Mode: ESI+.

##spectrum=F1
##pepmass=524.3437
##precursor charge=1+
116.071: 153 C5H10NO2+
169.133: 1000 C9H17N2O+
185.164: 328 C10H21N2O+
197.128: 909 C10H17N2O2+
198.129: 101
213.160: 311 C11H21N2O2+
215.139: 145 C10H19N2O3+
310.210: 175 C16H28N3O3+
312.190: 275 C15H26N3O4+
381.289: 68 C25H37N2O+ loss of CH9N3O5
Annotation: C26H46N5O6+; most likely C26H45N5O6 as [M+H]+. No structure assigned. Likely class: Polypeptides. Elutes at 4.0 min.
Possible structures for C26H45N5O6 [M+H]+ (probability): CC(C)CC(NC(=O)C(N)C(C)C)C(=O)N1CCCC1C(=O)NC(C(=O)N1CCCC1C(=O)O)C(C)C: 0.45; CCC(C)C(NC(=O)C(N)C(C)C)C(=O)N1CCCC1C(=O)NC(C(=O)N1CCCC1C(=O)O)C(C)C (in silico): 0.05; not listed: 0.50

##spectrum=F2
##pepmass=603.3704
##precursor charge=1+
143.117: 759 C7H15N2O+
171.112: 1000 C8H15N2O2+
173.128: 442 C8H17N2O2+
201.123: 302 C9H17N2O3+
245.185: 278 C12H25N2O3+
254.149: 312 C12H20N3O3+
272.159: 276 C12H22N3O4+
284.159: 382 C13H22N3O4+
323.170: 493
341.181: 606
Annotation: C27H51N6O9+; most likely C27H50N6O9 as [M+H]+. No structure assigned. Likely class: Carboxylic acids and derivatives. Elutes at 4.2 min.

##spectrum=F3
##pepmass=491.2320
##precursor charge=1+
104.053: 423 C4H10NS+
116.071: 259 C5H10NO2+
120.081: 629 C8H10N+
181.097: 303 C9H13N2O2+
201.106: 458 C9H17N2OS+
217.133: 1000 C13H17N2O+
229.100: 264
245.129: 372 C14H17N2O2+
263.139: 504 C14H19N2O3+
376.168: 826 C19H26N3O3S+ loss of C5H9NO2
Annotation: C24H35N4O5S+; most likely C24H34N4O5S as [M+H]+. No structure assigned. Likely class: Polypeptides. Elutes at 4.3 min.
Possible structures for C24H34N4O5S [M+H]+ (probability): CSCCC(N)C(=O)N1CCCC1C(=O)NC(Cc1ccccc1)C(=O)N1CCCC1C(=O)O (in silico): 0.22; not listed: 0.78

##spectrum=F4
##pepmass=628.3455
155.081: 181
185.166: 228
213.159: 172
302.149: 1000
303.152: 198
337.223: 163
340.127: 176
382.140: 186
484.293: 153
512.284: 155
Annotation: Unassigned. Elutes at 4.4 min.

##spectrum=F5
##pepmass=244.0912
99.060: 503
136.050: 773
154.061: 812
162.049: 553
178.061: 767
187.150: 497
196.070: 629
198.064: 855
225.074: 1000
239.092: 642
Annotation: No confident match or formula. Elutes at 4.4 min.

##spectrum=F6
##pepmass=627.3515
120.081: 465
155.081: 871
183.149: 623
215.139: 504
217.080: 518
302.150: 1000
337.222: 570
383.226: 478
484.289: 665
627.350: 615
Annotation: No confident match or formula. Elutes at 4.5 min.

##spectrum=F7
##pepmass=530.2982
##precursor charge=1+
120.081: 62 C8H10N+
127.087: 238 C6H11N2O+
155.082: 391 C7H11N2O2+
229.155: 1000 C11H21N2O3+
230.157: 118
284.139: 67 C16H18N3O2+
302.149: 45 C16H20N3O3+
Annotation: C27H40N5O6+; most likely C27H39N5O6 as [M+H]+. No structure assigned. Likely class: Polypeptides. Elutes at 4.6 min.
Possible structures for C27H39N5O6 [M+H]+ (probability): CCC(C)C(NC(=O)C1CCCN1C(=O)C(Cc1ccccc1)NC(=O)C1CCCN1C(=O)CN)C(=O)O: 0.49; CC(C)CC(NC(=O)C1CCCN1C(=O)C(Cc1ccccc1)NC(=O)C1CCCN1C(=O)CN)C(=O)O: 0.21; not listed: 0.30

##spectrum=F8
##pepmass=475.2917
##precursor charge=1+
120.081: 246 C8H10N+
219.149: 135 C13H19N2O+
229.155: 1000 C11H21N2O3+
230.157: 114
Annotation: C25H39N4O5+; most likely C25H38N4O5 as [M+H]+. No structure assigned. Elutes at 4.6 min.
Possible structures for C25H38N4O5 [M+H]+ (probability): CCC(C)C(NC(=O)C1CCCN1C(=O)C(Cc1ccccc1)NC(=O)C(N)C(C)C)C(=O)O (in silico): 0.12; CC(C)CC(NC(=O)C1CCCN1C(=O)C(Cc1ccccc1)NC(=O)C(N)C(C)C)C(=O)O (in silico): 0.05; not listed: 0.83

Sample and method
The study covers: Homo sapiens, Rattus norvegicus
Mass spectrometer: maXis
Preparation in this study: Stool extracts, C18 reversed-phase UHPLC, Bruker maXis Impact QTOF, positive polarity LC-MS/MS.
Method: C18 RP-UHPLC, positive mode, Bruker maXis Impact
Material: stool
Title: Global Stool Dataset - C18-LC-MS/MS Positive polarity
